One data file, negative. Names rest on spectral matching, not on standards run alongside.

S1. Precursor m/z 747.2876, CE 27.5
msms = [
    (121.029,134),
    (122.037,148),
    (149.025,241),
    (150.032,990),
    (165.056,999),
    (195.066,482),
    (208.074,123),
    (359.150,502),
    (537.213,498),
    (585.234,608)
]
Ion C37H47O16-, likely [M-H]- of C37H48O16; structure open. (p = 1.00).
Fragment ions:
  121.029: C7H5O2-
  122.037: C7H6O2-•
  149.025: C8H5O3-
  150.032: C8H6O3-•
  165.056: C9H9O3-
  195.066: C10H11O4-
  208.074: C11H12O4-•
  359.150: C20H23O6-
  537.213: C30H33O9-
  585.234: C31H37O11-

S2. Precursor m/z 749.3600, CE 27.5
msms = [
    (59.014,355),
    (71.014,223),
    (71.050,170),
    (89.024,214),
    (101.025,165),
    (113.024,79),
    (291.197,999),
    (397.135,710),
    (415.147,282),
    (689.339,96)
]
Ion formula C35H57O17-; adduct and structure open. (p = 0.90).
Fragment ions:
  59.014: C2H3O2-
  71.014: C3H3O2-
  71.050: C4H7O-
  89.024: C3H5O3-
  101.025: C4H5O3-
  113.024: C5H5O3-
  291.197: C18H27O3-
  397.135: C15H25O12-
  415.147: C15H27O13-
  689.339: C33H53O15- (loss of C2H4O2)

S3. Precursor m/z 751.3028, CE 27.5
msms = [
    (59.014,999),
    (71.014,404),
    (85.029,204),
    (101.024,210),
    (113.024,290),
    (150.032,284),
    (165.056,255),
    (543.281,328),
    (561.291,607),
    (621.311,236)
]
Ion formula probably C33H51O19-. (p = 0.63).
Fragment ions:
  59.014: C2H3O2-
  71.014: C3H3O2-
  85.029: C4H5O2-
  101.024: C4H5O3-
  113.024: C5H5O3-
  150.032: C8H6O3-•
  165.056: C9H9O3-
  543.281: C27H43O11-
  561.291: C27H45O12-

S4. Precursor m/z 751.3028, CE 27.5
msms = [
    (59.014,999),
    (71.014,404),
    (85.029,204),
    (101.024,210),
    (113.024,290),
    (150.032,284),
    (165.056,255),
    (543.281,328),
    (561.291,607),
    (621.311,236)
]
Ion formula probably C33H51O19-. (p = 0.63).
Fragment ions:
  59.014: C2H3O2-
  71.014: C3H3O2-
  85.029: C4H5O2-
  101.024: C4H5O3-
  113.024: C5H5O3-
  150.032: C8H6O3-•
  165.056: C9H9O3-
  543.281: C27H43O11-
  561.291: C27H45O12-

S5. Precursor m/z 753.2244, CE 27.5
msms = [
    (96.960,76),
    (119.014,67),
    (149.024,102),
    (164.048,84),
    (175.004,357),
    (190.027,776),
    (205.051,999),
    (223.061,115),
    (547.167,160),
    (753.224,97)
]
C34H42O19, seen as [M-H]-. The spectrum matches 3',6-Disinapoylsucrose, COc1cc(C=CC(=O)OCC2OC(OC3(CO)OC(CO)C(O)C3OC(=O)C=Cc3cc(OC)c(O)c(OC)c3)C(O)C(O)C2O)cc(OC)c1O (MSI level 2). Regioisomers cannot be ruled out by MS2.
Fragment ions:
  149.024: C8H5O3-
  190.027: C10H6O4-•
  205.051: C11H9O4-
  223.061: C11H11O5-
  547.167: C23H31O15-
  753.224: C34H41O19- precursor

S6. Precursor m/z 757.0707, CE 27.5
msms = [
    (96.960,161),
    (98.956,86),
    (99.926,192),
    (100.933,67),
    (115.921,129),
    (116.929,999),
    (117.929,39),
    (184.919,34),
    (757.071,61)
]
No annotation.

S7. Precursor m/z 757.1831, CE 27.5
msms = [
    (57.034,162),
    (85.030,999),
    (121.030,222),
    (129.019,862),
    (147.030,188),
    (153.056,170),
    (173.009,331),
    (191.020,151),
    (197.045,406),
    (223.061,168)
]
Ion C32H37O21-, likely [M-H]- of C32H38O21; structure open. (p = 0.97).
Fragment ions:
  57.034: C3H5O-
  85.030: C4H5O2-
  121.030: C7H5O2-
  129.019: C5H5O4-
  147.030: C5H7O5-
  153.056: C8H9O3-
  173.009: C6H5O6-
  191.020: C6H7O7-
  197.045: C9H9O5-
  223.061: C11H11O5-

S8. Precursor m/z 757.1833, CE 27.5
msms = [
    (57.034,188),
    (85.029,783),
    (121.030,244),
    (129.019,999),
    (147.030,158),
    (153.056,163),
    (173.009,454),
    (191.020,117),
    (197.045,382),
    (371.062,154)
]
Ion C32H37O21-, likely [M-H]- of C32H38O21; structure open. (p = 0.97).
Fragment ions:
  57.034: C3H5O-
  85.029: C4H5O2-
  121.030: C7H5O2-
  129.019: C5H5O4-
  147.030: C5H7O5-
  153.056: C8H9O3-
  173.009: C6H5O6-
  191.020: C6H7O7-
  197.045: C9H9O5-
  371.062: C15H15O11-

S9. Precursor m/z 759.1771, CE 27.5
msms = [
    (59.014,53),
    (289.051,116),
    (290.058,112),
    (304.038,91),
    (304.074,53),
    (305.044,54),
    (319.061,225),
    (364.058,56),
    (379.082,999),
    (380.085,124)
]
No confident match or formula.

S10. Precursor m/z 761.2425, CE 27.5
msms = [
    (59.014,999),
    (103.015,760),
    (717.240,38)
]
No annotation.

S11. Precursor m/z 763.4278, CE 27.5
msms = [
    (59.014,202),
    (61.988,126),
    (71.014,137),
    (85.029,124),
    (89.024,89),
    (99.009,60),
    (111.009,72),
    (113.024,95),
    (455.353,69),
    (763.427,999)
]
[M-H]-, C41H64O13, CC1(C)CCC2(C(=O)O)CCC3(C)C(=CCC4C5(C)CCC(OC6OC(C(=O)O)C(O)C(OC7OCC(O)C(O)C7O)C6O)C(C)(C)C5CCC43C)C2C1, Momordin Ic [level 2] A positional isomer or stereoisomer could give the same spectrum.
Fragment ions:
  59.014: C2H3O2-
  71.014: C3H3O2-
  85.029: C4H5O2-
  89.024: C3H5O3-
  99.009: C4H3O3-
  111.009: C5H3O3-
  113.024: C5H5O3-
  455.353: C30H47O3-
  763.427: C41H63O13- precursor

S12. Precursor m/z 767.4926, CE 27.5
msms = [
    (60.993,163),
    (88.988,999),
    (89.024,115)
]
Unknown.

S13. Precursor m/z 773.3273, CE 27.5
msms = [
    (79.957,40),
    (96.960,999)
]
No confident match or formula.

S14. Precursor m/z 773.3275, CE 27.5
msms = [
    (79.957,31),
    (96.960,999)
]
Unknown.

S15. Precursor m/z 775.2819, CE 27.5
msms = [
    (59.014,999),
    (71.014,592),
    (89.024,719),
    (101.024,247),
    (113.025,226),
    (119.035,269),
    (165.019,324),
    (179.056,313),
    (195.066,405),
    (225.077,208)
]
Ion C38H47O17-, likely [M-H]- of C38H48O17; structure open. (p = 0.92).
Fragment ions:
  59.014: C2H3O2-
  71.014: C3H3O2-
  89.024: C3H5O3-
  101.024: C4H5O3-
  113.025: C5H5O3-
  119.035: C4H7O4-
  165.019: C8H5O4-
  179.056: C6H11O6-
  195.066: C10H11O4-
  225.077: C11H13O5-

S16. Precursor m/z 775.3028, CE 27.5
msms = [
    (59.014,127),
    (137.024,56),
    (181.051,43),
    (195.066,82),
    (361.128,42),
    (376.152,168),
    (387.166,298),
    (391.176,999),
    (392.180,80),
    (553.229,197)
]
Unassigned.

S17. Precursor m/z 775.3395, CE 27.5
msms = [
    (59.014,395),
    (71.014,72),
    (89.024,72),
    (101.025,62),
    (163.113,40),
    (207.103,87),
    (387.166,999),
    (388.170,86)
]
Ion formula C36H55O18-; adduct and structure open. (p = 0.95).
Fragment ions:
  59.014: C2H3O2-
  71.014: C3H3O2-
  89.024: C3H5O3-
  101.025: C4H5O3-
  163.113: C11H15O-
  207.103: C12H15O3-
  387.166: C18H27O9-

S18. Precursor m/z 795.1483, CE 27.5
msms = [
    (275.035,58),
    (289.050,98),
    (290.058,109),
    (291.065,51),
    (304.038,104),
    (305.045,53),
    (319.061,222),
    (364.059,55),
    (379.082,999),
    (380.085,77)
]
Not annotated.

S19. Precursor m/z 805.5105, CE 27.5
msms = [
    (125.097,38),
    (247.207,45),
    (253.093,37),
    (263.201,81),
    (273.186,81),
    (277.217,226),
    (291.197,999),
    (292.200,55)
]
Unknown.

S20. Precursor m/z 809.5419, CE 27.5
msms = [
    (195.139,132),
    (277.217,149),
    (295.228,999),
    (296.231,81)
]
No annotation.

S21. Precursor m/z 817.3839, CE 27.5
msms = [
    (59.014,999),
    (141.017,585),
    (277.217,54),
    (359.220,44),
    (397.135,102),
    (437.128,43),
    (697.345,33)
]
Unassigned.

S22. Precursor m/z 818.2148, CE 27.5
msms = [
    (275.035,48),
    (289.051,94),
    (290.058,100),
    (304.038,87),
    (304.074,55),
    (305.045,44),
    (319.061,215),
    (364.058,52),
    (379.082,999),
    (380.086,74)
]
No annotation.

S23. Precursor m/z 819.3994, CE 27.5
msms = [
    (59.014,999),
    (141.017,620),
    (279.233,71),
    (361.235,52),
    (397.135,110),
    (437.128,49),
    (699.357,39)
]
No confident match or formula.

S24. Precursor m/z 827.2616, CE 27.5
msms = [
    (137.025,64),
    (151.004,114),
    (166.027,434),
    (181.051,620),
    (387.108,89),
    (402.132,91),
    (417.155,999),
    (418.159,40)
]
Ion C37H47O21-, likely [M-H]- of C37H48O21; structure open. (p = 0.97).
Fragment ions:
  137.025: C7H5O3-
  166.027: C8H6O4-•
  181.051: C9H9O4-
  387.108: C20H19O8-
  417.155: C22H25O8-
Ranked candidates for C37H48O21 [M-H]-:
  COc1cc(C2OCC3C(c4cc(OC)c(OC5OC(COC(=O)CC(=O)O)C(O)C(O)C5O)c(OC)c4)OCC23)cc(OC)c1OC1OC(CO)C(O)C(O)C1O (in silico) (15%)
  other (85%)

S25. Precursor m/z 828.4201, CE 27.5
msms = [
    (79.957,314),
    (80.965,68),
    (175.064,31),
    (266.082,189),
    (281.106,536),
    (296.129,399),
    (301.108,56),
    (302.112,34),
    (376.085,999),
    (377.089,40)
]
Unknown.

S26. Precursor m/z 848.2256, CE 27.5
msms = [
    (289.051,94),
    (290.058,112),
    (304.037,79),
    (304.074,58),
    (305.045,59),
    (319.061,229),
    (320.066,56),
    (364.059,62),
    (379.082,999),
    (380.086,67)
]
No confident match or formula.

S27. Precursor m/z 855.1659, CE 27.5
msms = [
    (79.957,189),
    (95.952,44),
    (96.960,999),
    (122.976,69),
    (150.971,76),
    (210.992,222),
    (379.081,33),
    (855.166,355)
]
Not annotated.

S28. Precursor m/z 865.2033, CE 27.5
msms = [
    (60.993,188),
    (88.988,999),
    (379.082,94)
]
No confident match or formula.

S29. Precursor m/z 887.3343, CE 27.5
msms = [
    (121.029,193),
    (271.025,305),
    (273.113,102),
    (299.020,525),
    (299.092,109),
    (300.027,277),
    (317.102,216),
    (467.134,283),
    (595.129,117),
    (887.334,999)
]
Unassigned.

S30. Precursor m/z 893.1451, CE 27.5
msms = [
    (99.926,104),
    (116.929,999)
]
No confident match or formula.

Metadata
Source given for the study: Rostellularia procumbens
Acquired on: Q Exactive
Project: Reference metabolome of Rostellularia procumbens, several tissues, redundant spectra removed
